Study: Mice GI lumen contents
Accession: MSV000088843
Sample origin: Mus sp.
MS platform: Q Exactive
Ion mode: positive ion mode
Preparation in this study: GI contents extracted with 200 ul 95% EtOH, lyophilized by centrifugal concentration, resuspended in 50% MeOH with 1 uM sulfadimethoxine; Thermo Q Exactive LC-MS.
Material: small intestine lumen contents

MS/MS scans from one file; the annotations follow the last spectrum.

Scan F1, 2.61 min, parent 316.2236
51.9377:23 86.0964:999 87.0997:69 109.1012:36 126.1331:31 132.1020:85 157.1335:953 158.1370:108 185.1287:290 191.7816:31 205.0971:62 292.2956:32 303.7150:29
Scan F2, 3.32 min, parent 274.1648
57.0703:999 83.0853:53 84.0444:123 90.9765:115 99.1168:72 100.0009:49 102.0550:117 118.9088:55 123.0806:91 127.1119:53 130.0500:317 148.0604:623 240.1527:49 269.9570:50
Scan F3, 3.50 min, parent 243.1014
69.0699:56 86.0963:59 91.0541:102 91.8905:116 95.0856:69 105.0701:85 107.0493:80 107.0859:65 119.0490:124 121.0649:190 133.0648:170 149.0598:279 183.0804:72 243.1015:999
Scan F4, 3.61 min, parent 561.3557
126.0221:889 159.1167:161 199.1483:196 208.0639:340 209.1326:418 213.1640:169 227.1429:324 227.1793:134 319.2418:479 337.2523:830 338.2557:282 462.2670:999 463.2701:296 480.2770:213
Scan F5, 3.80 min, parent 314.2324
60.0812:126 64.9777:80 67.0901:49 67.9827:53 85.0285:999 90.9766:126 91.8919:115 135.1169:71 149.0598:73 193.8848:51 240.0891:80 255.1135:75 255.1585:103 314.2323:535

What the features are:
F1 (316.2236): C15H30N3O4+; most likely C15H29N3O4 as [M+H]+. No structure assigned. Confidence 0.99.
Chance of each structure for C15H29N3O4 [M+H]+: Ala-Ile-Ile, CCC(C)C(NC(=O)C(NC(=O)C(C)N)C(C)CC)C(=O)O 0.08; Ala-Ile-Leu, CCC(C)C(NC(=O)C(C)N)C(=O)NC(CC(C)C)C(=O)O 0.06; Ala-Leu-Ile, CCC(C)C(NC(=O)C(CC(C)C)NC(=O)C(C)N)C(=O)O 0.05; Ala-Leu-Leu, CC(C)CC(NC(=O)C(CC(C)C)NC(=O)C(C)N)C(=O)O 0.03; not listed 0.78
Fragment ions: 185.1287 C9H17N2O2+ loss of C6H13NO2; 157.1335 C8H17N2O+ loss of C7H13NO3; 132.1020 C6H14NO2+ loss of C9H16N2O2; 86.0964 C5H12N+
F2 (274.1648): C13H24NO5+; most likely C13H23NO5 as [M+H]+. No structure assigned. Likely class: Carboxylic acids and derivatives.
Chance of each structure for C13H23NO5 [M+H]+: 2-(2-propylpentanoylamino)pentanedioic acid, CCCC(CCC)C(=O)NC(CCC(=O)O)C(=O)O 0.23; 2-(2-ethylhexanoylamino)pentanedioic acid, CCCCC(CC)C(=O)NC(CCC(=O)O)C(=O)O 0.06; Glu-C8:0, CCCCCCCC(=O)NC(CCC(=O)O)C(=O)O 0.04; not listed 0.67
Fragment ions: 148.0604 C5H10NO4+ loss of C8H14O; 130.0500 C5H8NO3+ loss of C8H16O2; 127.1119 C8H15O+ loss of C5H9NO4; 123.0806 C8H11O+ loss of C5H13NO4; 102.0550 C4H8NO2+ loss of C9H16O3; 99.1168 C7H15+ loss of C6H9NO5; 84.0444 C4H6NO+ loss of C9H18O4; 83.0853 C6H11+ loss of C7H13NO5; 57.0703 C4H9+
F3 (243.1014): Level 4: C15H15O3+.
Fragment ions: 243.1015 C15H15O3+ precursor; 183.0804 C13H11O+ loss of C2H4O2; 149.0598 C9H9O2+ loss of C6H6O; 133.0648 C9H9O+ loss of C6H6O2; 121.0649 C8H9O+ loss of C7H6O2; 119.0490 C8H7O+ loss of C7H8O2; 107.0859 C8H11+ loss of C7H4O3; 107.0493 C7H7O+ loss of C8H8O2; 105.0701 C8H9+ loss of C7H6O3; 95.0856 C7H11+ loss of C8H4O3; 91.0541 C7H7+ loss of C8H8O3; 69.0699 C5H9+ loss of C10H6O3
F4 (561.3557): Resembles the [M+NH4]+ spectrum of Taurocholic acid (CC(CCC(=O)NCCS(=O)(=O)O)C1CCC2C3C(O)CC4CC(O)CCC4(C)C3CC(O)C12C, m/z 533.3255); the precursor differs by +C2H4. (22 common, 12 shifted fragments) That gives C28H49NO7S ([M+NH4]+). The link is tentative.
Fragment ions: 480.2770 C26H42NO5S+ loss of C2H11NO2; 462.2670 C26H40NO4S+ loss of C2H13NO3; 337.2523 C16H37N2O3S+; 319.2418 C16H35N2O2S+; 227.1793 C17H23+; 227.1429 C16H19O+; 213.1640 C16H21+; 208.0639 C7H14NO4S+; 199.1483 C15H19+; 159.1167 C12H15+; 126.0221 C2H8NO3S+
F5 (314.2324): acylcarnitine; CAR 10:1; C17H31NO4; [M+H]+.
Fragment ions: 314.2323 C17H32NO4+ precursor; 255.1585 C14H23O4+ loss of C3H9N; 149.0598 C9H9O2+ loss of C8H23NO2; 135.1169 C10H15+ loss of C7H17NO4; 85.0285 C4H5O2+; 60.0812 C3H10N+
